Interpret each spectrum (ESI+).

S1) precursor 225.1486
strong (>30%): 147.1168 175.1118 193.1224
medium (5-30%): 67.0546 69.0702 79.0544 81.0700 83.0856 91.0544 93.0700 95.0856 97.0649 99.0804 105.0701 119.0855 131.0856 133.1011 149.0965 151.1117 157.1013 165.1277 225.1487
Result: Likely formula C13H20O3 ([M+H]+, ion C13H21O3+). (p = 0.76). Observed at 237 s.
Structure candidates for C13H20O3 [M+H]+, most likely first: 0.07 Methyl jasmonate, CCC=CCC1C(=O)CCC1CC(=O)OC; 0.07 methyl 7-(5-oxocyclopenten-1-yl)heptanoate, COC(=O)CCCCCCC1=CCCC1=O; 0.86 none of these

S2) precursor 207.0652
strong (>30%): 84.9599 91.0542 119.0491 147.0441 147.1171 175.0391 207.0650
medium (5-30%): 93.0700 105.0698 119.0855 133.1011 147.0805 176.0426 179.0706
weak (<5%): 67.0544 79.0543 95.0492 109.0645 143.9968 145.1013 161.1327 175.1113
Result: Ion formula C11H11O4+; adduct and structure open. Class: Cinnamic acids and derivatives. (p = 1.00). Observed at 237 s.

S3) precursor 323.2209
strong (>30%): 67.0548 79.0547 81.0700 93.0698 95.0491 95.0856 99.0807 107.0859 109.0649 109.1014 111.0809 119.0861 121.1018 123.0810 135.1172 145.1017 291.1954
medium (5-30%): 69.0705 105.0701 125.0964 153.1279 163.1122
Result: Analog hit: FA 18:3;O2 | [M+H-H2O]+ | delta +30.0106 | +CH2O. Ion formula C19H31O4+. Treat the relationship as a lead only. Observed at 244 s.

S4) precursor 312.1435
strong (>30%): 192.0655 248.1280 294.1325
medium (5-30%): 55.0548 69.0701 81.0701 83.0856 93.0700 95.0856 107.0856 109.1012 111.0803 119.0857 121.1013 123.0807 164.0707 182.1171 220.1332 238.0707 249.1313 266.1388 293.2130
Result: Likely formula C15H21NO6 ([M+H]+, ion C15H22NO6+). Class: Carboxylic acids and derivatives. (p = 0.92). Observed at 246 s.
Structure candidates for C15H21NO6 [M+H]+, most likely first: 0.21 Isodomoic acid B, CC(=CCC=C(C)C1CNC(C(=O)O)C1CC(=O)O)C(=O)O; 0.14 CCCCCC1=C(C)C(=O)N(C(CCC(=O)O)C(=O)O)C1=O (in silico); 0.65 none of these

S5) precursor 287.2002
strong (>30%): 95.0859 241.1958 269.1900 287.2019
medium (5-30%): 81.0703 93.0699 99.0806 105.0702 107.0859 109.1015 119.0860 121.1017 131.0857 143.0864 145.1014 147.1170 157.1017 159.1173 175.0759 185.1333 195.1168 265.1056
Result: Ion formula C19H27O2+; adduct and structure open. (p = 1.00). Observed at 247 s.

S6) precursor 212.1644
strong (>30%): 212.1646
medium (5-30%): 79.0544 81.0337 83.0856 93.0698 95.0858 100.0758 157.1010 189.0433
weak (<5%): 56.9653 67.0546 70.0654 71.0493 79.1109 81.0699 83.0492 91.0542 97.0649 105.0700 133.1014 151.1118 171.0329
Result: Ion formula C12H22NO2+; adduct and structure open. (p = 1.00). Observed at 248 s.

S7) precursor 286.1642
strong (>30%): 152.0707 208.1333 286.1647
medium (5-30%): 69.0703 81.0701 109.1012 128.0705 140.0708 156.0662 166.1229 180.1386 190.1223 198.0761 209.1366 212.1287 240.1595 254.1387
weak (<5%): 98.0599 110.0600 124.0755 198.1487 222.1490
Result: Best ion formula, uncertain: C14H24NO5+. (p = 0.80). Observed at 257 s.

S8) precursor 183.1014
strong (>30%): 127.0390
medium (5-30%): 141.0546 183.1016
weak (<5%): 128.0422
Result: Likely formula C10H14O3 ([M+H]+, ion C10H15O3+). (p = 0.99). Observed at 259 s.

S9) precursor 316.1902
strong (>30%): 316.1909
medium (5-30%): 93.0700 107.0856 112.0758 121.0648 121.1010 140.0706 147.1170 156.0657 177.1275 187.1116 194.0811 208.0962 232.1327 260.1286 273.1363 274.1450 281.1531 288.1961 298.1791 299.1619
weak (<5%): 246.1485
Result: Ion formula C19H26NO3+; adduct and structure open. (p = 0.99). Observed at 263 s.
Structure candidates for C19H25NO3 [M+H]+, most likely first: 0.11 CCNC=C1C(=O)C=C(C2C(C)C=CC3CCCCC32)OC1=O; 0.05 CCNc1cc(C2C(C)C=CC3CCCCC32)oc(=O)c1C=O (in silico); 0.04 CC=C1C(=O)C(=C(O)C2C(C)C=CC3CCCCC32)C(=O)N1C (in silico); 0.80 none of these

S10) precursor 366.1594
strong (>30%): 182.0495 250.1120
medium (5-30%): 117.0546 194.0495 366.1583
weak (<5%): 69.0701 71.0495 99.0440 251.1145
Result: Likely formula C16H23N5O3S ([M+H]+, ion C16H24N5O3S+). (p = 0.95). Observed at 266 s.
Structure candidates for C16H23N5O3S [M+H]+, most likely first: 0.19 CSc1nc(NCC=C(C)C)c2ncn(C3CC(O)C(CO)O3)c2n1 (in silico); 0.81 none of these

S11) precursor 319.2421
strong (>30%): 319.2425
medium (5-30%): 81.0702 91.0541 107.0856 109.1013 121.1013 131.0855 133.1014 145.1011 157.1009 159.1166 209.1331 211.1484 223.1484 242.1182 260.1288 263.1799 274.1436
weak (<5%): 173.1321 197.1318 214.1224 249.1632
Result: Ion formula C24H31+; adduct and structure open. (p = 0.93). Observed at 267 s.

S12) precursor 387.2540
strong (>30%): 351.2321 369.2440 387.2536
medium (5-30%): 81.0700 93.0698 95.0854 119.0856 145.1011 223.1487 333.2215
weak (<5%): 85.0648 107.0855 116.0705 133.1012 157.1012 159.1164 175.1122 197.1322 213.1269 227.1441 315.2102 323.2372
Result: Level 3: related to the [M+H-2H2O]+ ion of 3alpha,6beta,7beta,12alpha-Tetrahydroxy-5beta-cholan-24-oic Acid, CC(CCC(=O)O)C1CCC2C3C(O)C(O)C4CC(O)CCC4(C)C3CC(O)C12C, with -H2 (-2.0157 Da). That gives C24H35O4+. Treat the relationship as a lead only. Observed at 267 s.

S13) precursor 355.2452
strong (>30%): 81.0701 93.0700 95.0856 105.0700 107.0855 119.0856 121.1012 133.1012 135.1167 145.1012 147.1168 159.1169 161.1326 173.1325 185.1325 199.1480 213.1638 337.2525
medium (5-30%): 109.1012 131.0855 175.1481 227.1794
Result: Formula only (level 4): C18H36O5, [M+Na]+. Observed at 269 s.

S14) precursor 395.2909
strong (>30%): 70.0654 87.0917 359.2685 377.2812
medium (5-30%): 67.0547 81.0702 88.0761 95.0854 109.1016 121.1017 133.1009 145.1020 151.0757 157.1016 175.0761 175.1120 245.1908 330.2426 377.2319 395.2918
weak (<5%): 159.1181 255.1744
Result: Likely formula C22H38N2O4 ([M+H]+, ion C22H39N2O4+). (p = 0.82). Observed at 269 s.

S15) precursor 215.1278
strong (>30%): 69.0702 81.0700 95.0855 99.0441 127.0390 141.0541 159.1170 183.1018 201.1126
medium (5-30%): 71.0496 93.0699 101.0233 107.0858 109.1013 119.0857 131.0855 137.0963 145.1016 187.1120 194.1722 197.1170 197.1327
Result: Likely formula C11H18O4 ([M+H]+, ion C11H19O4+). (p = 0.93). Observed at 274 s.

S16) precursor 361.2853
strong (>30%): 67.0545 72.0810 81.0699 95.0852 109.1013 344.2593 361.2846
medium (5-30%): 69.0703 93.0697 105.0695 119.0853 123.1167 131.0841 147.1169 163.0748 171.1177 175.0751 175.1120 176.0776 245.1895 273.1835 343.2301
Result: Best ion formula, uncertain: C22H37N2O2+. (p = 0.52). Observed at 276 s.

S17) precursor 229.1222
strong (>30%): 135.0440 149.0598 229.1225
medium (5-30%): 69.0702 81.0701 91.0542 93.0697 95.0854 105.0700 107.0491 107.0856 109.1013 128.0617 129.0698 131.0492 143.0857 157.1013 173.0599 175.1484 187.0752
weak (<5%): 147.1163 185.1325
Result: Ion formula C15H17O2+; adduct and structure open. (p = 0.99). Observed at 279 s.

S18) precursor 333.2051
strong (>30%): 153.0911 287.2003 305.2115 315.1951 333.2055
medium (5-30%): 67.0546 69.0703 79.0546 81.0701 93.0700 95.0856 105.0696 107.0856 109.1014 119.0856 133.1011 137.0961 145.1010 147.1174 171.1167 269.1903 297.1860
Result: Ion formula C20H29O4+; adduct and structure open. (p = 0.99). Observed at 280 s.

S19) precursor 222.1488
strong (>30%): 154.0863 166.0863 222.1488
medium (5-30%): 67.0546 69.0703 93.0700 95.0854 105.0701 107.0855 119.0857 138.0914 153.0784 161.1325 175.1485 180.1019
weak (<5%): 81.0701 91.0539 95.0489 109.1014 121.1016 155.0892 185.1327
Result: Ion formula C13H20NO2+; adduct and structure open. (p = 0.99). Observed at 282 s.

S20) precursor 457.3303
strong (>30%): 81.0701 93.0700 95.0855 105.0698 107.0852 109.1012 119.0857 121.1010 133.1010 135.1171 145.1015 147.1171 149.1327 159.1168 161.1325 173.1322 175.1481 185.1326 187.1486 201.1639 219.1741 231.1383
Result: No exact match. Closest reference: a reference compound, CC(=CCCC(C)C1CCC2(C)C3=CCC4C(C)(C)C(=O)CCC4(C)C3CCC12C)C(=O)O ([M+H]+ 455.3520), shifted by +1.9793 (+O -CH2). That gives C29H44O4 ([M+H]+). Treat the relationship as a lead only. Observed at 282 s.

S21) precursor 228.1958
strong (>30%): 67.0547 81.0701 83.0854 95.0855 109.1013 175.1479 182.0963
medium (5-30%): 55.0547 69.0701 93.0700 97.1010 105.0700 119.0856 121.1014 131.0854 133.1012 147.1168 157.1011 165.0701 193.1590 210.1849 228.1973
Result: Ion formula C13H26NO2+; adduct and structure open. (p = 1.00). Observed at 282 s.

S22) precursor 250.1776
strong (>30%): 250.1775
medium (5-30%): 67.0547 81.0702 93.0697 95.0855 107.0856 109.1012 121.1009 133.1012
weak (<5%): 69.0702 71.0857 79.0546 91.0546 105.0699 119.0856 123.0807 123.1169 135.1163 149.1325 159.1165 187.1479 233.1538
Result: Ion formula C13H25NNaO2+; adduct and structure open. Another ion of the same compound would help confirm this. (p = 0.98). Observed at 283 s.

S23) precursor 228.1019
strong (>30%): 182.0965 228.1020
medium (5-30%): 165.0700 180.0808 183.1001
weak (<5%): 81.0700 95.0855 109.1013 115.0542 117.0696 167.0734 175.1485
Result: Ion formula C14H14NO2+; adduct and structure open. (p = 1.00). Observed at 285 s.

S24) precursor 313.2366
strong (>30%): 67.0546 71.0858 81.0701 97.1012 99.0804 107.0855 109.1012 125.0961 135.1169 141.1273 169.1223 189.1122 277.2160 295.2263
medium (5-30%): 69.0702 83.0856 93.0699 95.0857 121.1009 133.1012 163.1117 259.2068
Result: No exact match. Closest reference: FA 18:2;O3 ([M+H-H2O]+ 311.2217), shifted by +2.0157 (+H2). That gives C18H33O4+. Treat the relationship as a lead only. Observed at 286 s.

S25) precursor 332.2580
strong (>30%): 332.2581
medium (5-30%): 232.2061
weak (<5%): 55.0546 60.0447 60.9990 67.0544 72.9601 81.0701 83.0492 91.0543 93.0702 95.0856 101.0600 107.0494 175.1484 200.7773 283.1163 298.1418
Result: Ion formula C21H34NO2+; adduct and structure open. (p = 1.00). Observed at 289 s.
Structure candidates for C21H33NO2 [M+H]+, most likely first: 0.11 CC=C(C)C(=O)OC1CC2CC(C)CC34C2CCCN3CCCC14 (in silico); 0.89 none of these

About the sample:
Organism: Mus musculus
Acquired on: Q Exactive
Strain: C57BL/6N
Material: stool
Treatment: MV
Sleep: sleep deprivation
Latitude and longitude as deposited: 42.06 N, 87.67 W
Method: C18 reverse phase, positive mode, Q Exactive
Time: necropsy
Extract: methanol-water (1:1)
Data set: ONR Primary - Stool
Accession: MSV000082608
